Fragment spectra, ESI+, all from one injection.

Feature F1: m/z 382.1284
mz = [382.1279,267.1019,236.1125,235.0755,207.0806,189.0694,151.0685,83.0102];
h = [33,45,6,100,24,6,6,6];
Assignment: No annotation. tR 105 s.

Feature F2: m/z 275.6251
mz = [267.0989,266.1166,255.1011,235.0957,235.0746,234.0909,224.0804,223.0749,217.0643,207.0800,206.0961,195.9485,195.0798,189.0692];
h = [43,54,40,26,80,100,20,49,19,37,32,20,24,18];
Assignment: Unknown. tR 110 s.

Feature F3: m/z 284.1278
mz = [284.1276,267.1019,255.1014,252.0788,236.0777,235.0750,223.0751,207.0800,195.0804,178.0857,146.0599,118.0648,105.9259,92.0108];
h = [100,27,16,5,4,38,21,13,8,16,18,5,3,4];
ion = ["C17H18NO3+ precursor","C17H15O3+ (loss of NH3)","C16H15O3+ (loss of CH3N)","","","C16H11O2+ (loss of CH7NO)","C15H11O2+ (loss of C2H7NO)","C15H11O+ (loss of C2H7NO2)","C14H11O+ (loss of C3H7NO2)","C10H12NO2+","C9H8NO+","C8H8N+","",""]
Assignment: Likely formula C17H17NO3 ([M+H]+, ion C17H18NO3+). tR 96 s.
Possible structures for C17H17NO3 [M+H]+ (probability): 0.05 COc1cc2c3c(c1O)C1(C=CC(=O)C=C1)CC3NCC2; 0.05 Crotonosine, COc1c(O)cc2c3c1C1(C=CC(=O)C=C1)CC3NCC2; 0.90 not listed

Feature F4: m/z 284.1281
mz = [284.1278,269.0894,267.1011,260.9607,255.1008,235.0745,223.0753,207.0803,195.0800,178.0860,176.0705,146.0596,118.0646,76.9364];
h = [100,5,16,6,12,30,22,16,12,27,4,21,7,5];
ion = ["C17H18NO3+ precursor","","C17H15O3+ (loss of NH3)","","C16H15O3+ (loss of CH3N)","C16H11O2+ (loss of CH7NO)","C15H11O2+ (loss of C2H7NO)","C15H11O+ (loss of C2H7NO2)","C14H11O+ (loss of C3H7NO2)","C10H12NO2+","C10H10NO2+","C9H8NO+","C8H8N+",""]
Assignment: The ion is C17H18NO3+. tR 114 s.

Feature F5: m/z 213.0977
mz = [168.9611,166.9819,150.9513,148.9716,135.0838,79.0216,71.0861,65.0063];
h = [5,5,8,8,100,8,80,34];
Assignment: No confident match or formula. tR 75 s.

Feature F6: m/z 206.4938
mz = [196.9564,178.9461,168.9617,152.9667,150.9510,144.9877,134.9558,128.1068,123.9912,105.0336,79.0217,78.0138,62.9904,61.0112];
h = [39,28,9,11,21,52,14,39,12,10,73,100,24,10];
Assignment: Unknown. tR 82 s.

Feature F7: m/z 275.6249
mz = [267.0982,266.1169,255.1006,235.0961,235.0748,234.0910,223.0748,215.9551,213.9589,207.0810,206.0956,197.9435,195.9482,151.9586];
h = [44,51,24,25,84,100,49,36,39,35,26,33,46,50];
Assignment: Unassigned. tR 107 s.

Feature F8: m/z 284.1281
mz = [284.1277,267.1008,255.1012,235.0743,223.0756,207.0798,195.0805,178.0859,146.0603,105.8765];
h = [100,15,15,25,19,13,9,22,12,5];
ion = ["C17H18NO3+ precursor","C17H15O3+ (loss of NH3)","C16H15O3+ (loss of CH3N)","C16H11O2+ (loss of CH7NO)","C15H11O2+ (loss of C2H7NO)","C15H11O+ (loss of C2H7NO2)","C14H11O+ (loss of C3H7NO2)","C10H12NO2+","C9H8NO+",""]
Assignment: The ion is C17H18NO3+. tR 111 s.

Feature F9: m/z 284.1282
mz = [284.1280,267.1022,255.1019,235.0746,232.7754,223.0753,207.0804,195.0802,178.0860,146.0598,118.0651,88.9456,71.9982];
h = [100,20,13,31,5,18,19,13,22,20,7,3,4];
ion = ["C17H18NO3+ precursor","C17H15O3+ (loss of NH3)","C16H15O3+ (loss of CH3N)","C16H11O2+ (loss of CH7NO)","","C15H11O2+ (loss of C2H7NO)","C15H11O+ (loss of C2H7NO2)","C14H11O+ (loss of C3H7NO2)","C10H12NO2+","C9H8NO+","C8H8N+","",""]
Assignment: The ion is C17H18NO3+. tR 109 s.

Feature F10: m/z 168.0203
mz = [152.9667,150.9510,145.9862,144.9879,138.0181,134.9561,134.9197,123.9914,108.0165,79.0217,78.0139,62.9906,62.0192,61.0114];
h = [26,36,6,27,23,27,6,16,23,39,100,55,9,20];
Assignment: Unassigned. tR 88 s.

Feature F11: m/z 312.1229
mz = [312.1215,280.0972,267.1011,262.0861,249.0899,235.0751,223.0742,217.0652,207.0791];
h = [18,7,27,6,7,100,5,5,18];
ion = ["C18H18NO4+ precursor","C17H14NO3+ (loss of CH4O)","C17H15O3+ (loss of CH3NO)","C17H12NO2+ (loss of CH6O2)","C17H13O2+ (loss of CH5NO2)","C16H11O2+ (loss of C2H7NO2)","C15H11O2+ (loss of C3H7NO2)","C16H9O+ (loss of C2H9NO3)","C15H11O+"]
Assignment: The ion is C18H18NO4+. Likely class: Aporphines. tR 110 s.

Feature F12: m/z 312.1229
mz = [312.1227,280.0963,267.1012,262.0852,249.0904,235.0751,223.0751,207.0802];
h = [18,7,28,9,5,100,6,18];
ion = ["C18H18NO4+ precursor","C17H14NO3+ (loss of CH4O)","C17H15O3+ (loss of CH3NO)","C17H12NO2+ (loss of CH6O2)","C17H13O2+ (loss of CH5NO2)","C16H11O2+ (loss of C2H7NO2)","C15H11O2+ (loss of C3H7NO2)","C15H11O+"]
Assignment: The ion is C18H18NO4+. Likely class: Aporphines. tR 107 s.

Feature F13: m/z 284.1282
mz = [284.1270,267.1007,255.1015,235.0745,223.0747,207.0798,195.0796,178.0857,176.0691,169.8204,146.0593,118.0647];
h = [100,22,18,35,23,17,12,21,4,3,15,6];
ion = ["C17H18NO3+ precursor","C17H15O3+ (loss of NH3)","C16H15O3+ (loss of CH3N)","C16H11O2+ (loss of CH7NO)","C15H11O2+ (loss of C2H7NO)","C15H11O+ (loss of C2H7NO2)","C14H11O+ (loss of C3H7NO2)","C10H12NO2+","C10H10NO2+","","C9H8NO+","C8H8N+"]
Assignment: The ion is C17H18NO3+. tR 91 s.

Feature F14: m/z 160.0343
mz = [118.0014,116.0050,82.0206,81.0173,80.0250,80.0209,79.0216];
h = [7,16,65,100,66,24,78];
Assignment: Not annotated. tR 84 s.

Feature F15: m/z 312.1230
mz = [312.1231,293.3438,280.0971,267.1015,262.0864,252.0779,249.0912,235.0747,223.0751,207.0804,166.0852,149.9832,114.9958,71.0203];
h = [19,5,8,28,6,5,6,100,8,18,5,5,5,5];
ion = ["C18H18NO4+ precursor","","C17H14NO3+ (loss of CH4O)","C17H15O3+ (loss of CH3NO)","C17H12NO2+ (loss of CH6O2)","","C17H13O2+ (loss of CH5NO2)","C16H11O2+ (loss of C2H7NO2)","C15H11O2+ (loss of C3H7NO2)","C15H11O+","C9H12NO2+","","",""]
Assignment: The ion is C18H18NO4+. Likely class: Aporphines. tR 103 s.

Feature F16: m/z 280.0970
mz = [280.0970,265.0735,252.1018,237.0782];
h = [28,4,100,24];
ion = ["C17H14NO3+ precursor","","C16H14NO2+ (loss of CO)",""]
Assignment: Likely formula C17H13NO3 ([M+H]+, ion C17H14NO3+). tR 82 s.

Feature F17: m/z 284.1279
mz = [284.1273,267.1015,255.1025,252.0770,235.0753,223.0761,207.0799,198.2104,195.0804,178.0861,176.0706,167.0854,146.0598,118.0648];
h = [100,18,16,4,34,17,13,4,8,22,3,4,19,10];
ion = ["C17H18NO3+ precursor","C17H15O3+ (loss of NH3)","C16H15O3+ (loss of CH3N)","","C16H11O2+ (loss of CH7NO)","C15H11O2+ (loss of C2H7NO)","C15H11O+ (loss of C2H7NO2)","","C14H11O+ (loss of C3H7NO2)","C10H12NO2+","C10H10NO2+","C13H11+","C9H8NO+","C8H8N+"]
Assignment: The ion is C17H18NO3+. tR 94 s.

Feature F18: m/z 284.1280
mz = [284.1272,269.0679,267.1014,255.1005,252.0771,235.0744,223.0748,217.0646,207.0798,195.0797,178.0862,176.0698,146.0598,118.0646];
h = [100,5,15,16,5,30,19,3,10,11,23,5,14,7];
ion = ["C17H18NO3+ precursor","","C17H15O3+ (loss of NH3)","C16H15O3+ (loss of CH3N)","","C16H11O2+ (loss of CH7NO)","C15H11O2+ (loss of C2H7NO)","C16H9O+ (loss of CH9NO2)","C15H11O+ (loss of C2H7NO2)","C14H11O+ (loss of C3H7NO2)","C10H12NO2+","C10H10NO2+","C9H8NO+","C8H8N+"]
Assignment: The ion is C17H18NO3+. tR 89 s.

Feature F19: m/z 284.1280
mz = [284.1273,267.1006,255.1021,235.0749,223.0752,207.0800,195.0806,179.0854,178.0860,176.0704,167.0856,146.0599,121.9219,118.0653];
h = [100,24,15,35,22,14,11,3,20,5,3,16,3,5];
ion = ["C17H18NO3+ precursor","C17H15O3+ (loss of NH3)","C16H15O3+ (loss of CH3N)","C16H11O2+ (loss of CH7NO)","C15H11O2+ (loss of C2H7NO)","C15H11O+ (loss of C2H7NO2)","C14H11O+ (loss of C3H7NO2)","C14H11+","C10H12NO2+","C10H10NO2+","C13H11+","C9H8NO+","","C8H8N+"]
Assignment: Likely formula C17H17NO3 ([M+H]+, ion C17H18NO3+). tR 84 s.
Possible structures for C17H17NO3 [M+H]+ (probability): 0.05 COc1cc2c3c(c1O)C1(C=CC(=O)C=C1)CC3NCC2; 0.05 Crotonosine, COc1c(O)cc2c3c1C1(C=CC(=O)C=C1)CC3NCC2; 0.90 not listed

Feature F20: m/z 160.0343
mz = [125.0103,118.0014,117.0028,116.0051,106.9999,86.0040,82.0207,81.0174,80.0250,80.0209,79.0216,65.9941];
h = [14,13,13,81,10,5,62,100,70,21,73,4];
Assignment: Not annotated. tR 100 s.

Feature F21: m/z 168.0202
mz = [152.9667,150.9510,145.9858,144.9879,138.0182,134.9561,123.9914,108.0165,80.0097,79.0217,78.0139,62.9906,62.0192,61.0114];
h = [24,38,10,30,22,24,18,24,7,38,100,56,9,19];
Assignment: Not annotated. tR 82 s.

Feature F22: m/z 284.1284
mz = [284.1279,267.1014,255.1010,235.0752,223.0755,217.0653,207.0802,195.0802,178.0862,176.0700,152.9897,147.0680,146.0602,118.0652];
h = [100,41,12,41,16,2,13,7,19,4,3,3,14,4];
ion = ["C17H18NO3+ precursor","C17H15O3+ (loss of NH3)","C16H15O3+ (loss of CH3N)","C16H11O2+ (loss of CH7NO)","C15H11O2+ (loss of C2H7NO)","C16H9O+ (loss of CH9NO2)","C15H11O+ (loss of C2H7NO2)","C14H11O+ (loss of C3H7NO2)","C10H12NO2+","C10H10NO2+","","","C9H8NO+","C8H8N+"]
Assignment: The ion is C17H18NO3+. tR 79 s.

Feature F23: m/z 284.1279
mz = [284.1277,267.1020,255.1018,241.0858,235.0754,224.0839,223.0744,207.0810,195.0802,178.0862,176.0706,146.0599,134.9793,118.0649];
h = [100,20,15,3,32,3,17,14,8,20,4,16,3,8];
ion = ["C17H18NO3+ precursor","C17H15O3+ (loss of NH3)","C16H15O3+ (loss of CH3N)","C15H13O3+ (loss of C2H5N)","C16H11O2+ (loss of CH7NO)","","C15H11O2+ (loss of C2H7NO)","C15H11O+ (loss of C2H7NO2)","C14H11O+ (loss of C3H7NO2)","C10H12NO2+","C10H10NO2+","C9H8NO+","","C8H8N+"]
Assignment: The ion is C17H18NO3+. tR 86 s.

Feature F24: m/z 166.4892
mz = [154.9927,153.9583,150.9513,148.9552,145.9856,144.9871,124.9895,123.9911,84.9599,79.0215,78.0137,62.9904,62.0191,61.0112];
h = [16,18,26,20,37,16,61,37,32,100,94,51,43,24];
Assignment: Not annotated. tR 84 s.

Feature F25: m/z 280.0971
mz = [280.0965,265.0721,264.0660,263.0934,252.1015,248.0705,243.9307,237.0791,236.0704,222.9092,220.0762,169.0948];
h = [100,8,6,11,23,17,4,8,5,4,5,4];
ion = ["C17H14NO3+ precursor","","C16H10NO3+ (loss of CH4)","","C16H14NO2+ (loss of CO)","C16H10NO2+ (loss of CH4O)","","","C15H10NO2+ (loss of C2H4O)","","C15H10NO+ (loss of C2H4O2)",""]
Assignment: Likely formula C17H13NO3 ([M+H]+, ion C17H14NO3+). tR 75 s.

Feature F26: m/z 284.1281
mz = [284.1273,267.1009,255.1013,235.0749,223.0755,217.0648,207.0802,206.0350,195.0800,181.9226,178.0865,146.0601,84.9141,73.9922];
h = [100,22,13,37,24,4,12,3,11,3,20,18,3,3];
ion = ["C17H18NO3+ precursor","C17H15O3+ (loss of NH3)","C16H15O3+ (loss of CH3N)","C16H11O2+ (loss of CH7NO)","C15H11O2+ (loss of C2H7NO)","C16H9O+ (loss of CH9NO2)","C15H11O+ (loss of C2H7NO2)","","C14H11O+ (loss of C3H7NO2)","","C10H12NO2+","C9H8NO+","",""]
Assignment: Likely formula C17H17NO3 ([M+H]+, ion C17H18NO3+). tR 104 s.
Possible structures for C17H17NO3 [M+H]+ (probability): 0.05 COc1cc2c3c(c1O)C1(C=CC(=O)C=C1)CC3NCC2; 0.05 Crotonosine, COc1c(O)cc2c3c1C1(C=CC(=O)C=C1)CC3NCC2; 0.90 not listed

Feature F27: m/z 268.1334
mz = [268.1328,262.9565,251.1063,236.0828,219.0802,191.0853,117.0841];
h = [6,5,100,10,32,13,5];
ion = ["C17H18NO2+ precursor","","C17H15O2+ (loss of NH3)","","C16H11O+ (loss of CH7NO)","C15H11+ (loss of C2H7NO2)",""]
Assignment: The ion is C17H18NO2+. tR 106 s.

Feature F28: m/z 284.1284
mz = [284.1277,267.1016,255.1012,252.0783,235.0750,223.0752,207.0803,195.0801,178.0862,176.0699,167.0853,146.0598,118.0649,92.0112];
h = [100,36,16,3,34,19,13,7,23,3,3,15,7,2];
ion = ["C17H18NO3+ precursor","C17H15O3+ (loss of NH3)","C16H15O3+ (loss of CH3N)","","C16H11O2+ (loss of CH7NO)","C15H11O2+ (loss of C2H7NO)","C15H11O+ (loss of C2H7NO2)","C14H11O+ (loss of C3H7NO2)","C10H12NO2+","C10H10NO2+","C13H11+","C9H8NO+","C8H8N+",""]
Assignment: The ion is C17H18NO3+. tR 76 s.

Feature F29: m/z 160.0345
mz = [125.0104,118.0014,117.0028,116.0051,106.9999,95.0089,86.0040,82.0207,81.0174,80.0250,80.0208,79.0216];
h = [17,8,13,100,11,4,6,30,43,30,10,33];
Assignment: Unknown. tR 115 s.

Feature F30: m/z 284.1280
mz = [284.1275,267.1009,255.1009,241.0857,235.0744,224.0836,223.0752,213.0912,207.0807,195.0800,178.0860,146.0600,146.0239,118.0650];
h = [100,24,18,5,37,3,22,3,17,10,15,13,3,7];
ion = ["C17H18NO3+ precursor","C17H15O3+ (loss of NH3)","C16H15O3+ (loss of CH3N)","C15H13O3+ (loss of C2H5N)","C16H11O2+ (loss of CH7NO)","","C15H11O2+ (loss of C2H7NO)","C14H13O2+ (loss of C3H5NO)","C15H11O+ (loss of C2H7NO2)","C14H11O+ (loss of C3H7NO2)","C10H12NO2+","C9H8NO+","","C8H8N+"]
Assignment: Likely formula C17H17NO3 ([M+H]+, ion C17H18NO3+). tR 99 s.
Possible structures for C17H17NO3 [M+H]+ (probability): 0.05 COc1cc2c3c(c1O)C1(C=CC(=O)C=C1)CC3NCC2; 0.05 Crotonosine, COc1c(O)cc2c3c1C1(C=CC(=O)C=C1)CC3NCC2; 0.90 not listed

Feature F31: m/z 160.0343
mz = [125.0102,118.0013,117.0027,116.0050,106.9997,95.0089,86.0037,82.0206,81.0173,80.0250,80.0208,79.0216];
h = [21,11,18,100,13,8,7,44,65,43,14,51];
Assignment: Unassigned. tR 112 s.

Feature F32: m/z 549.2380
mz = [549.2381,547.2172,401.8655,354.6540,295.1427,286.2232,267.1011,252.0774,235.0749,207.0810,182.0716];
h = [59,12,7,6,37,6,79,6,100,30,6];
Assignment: No annotation. tR 110 s.

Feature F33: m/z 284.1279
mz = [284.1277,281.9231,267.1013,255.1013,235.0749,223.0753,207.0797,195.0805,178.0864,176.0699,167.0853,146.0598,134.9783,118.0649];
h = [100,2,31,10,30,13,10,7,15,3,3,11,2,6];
ion = ["C17H18NO3+ precursor","","C17H15O3+ (loss of NH3)","C16H15O3+ (loss of CH3N)","C16H11O2+ (loss of CH7NO)","C15H11O2+ (loss of C2H7NO)","C15H11O+ (loss of C2H7NO2)","C14H11O+ (loss of C3H7NO2)","C10H12NO2+","C10H10NO2+","C13H11+","C9H8NO+","","C8H8N+"]
Assignment: Likely formula C17H17NO3 ([M+H]+, ion C17H18NO3+). tR 81 s.
Possible structures for C17H17NO3 [M+H]+ (probability): 0.05 COc1cc2c3c(c1O)C1(C=CC(=O)C=C1)CC3NCC2; 0.05 Crotonosine, COc1c(O)cc2c3c1C1(C=CC(=O)C=C1)CC3NCC2; 0.90 not listed

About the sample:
Instrument: LTQ Orbitrap
Preparation in this study: Pure compounds analysed on an LTQ Orbitrap in positive ionisation mode.
Method: LTQ Orbitrap, positive mode
Material: pure plant-derived natural compound
Run type: standard
Dataset: MSMS-Chooser-[PF021361-STds]
MassIVE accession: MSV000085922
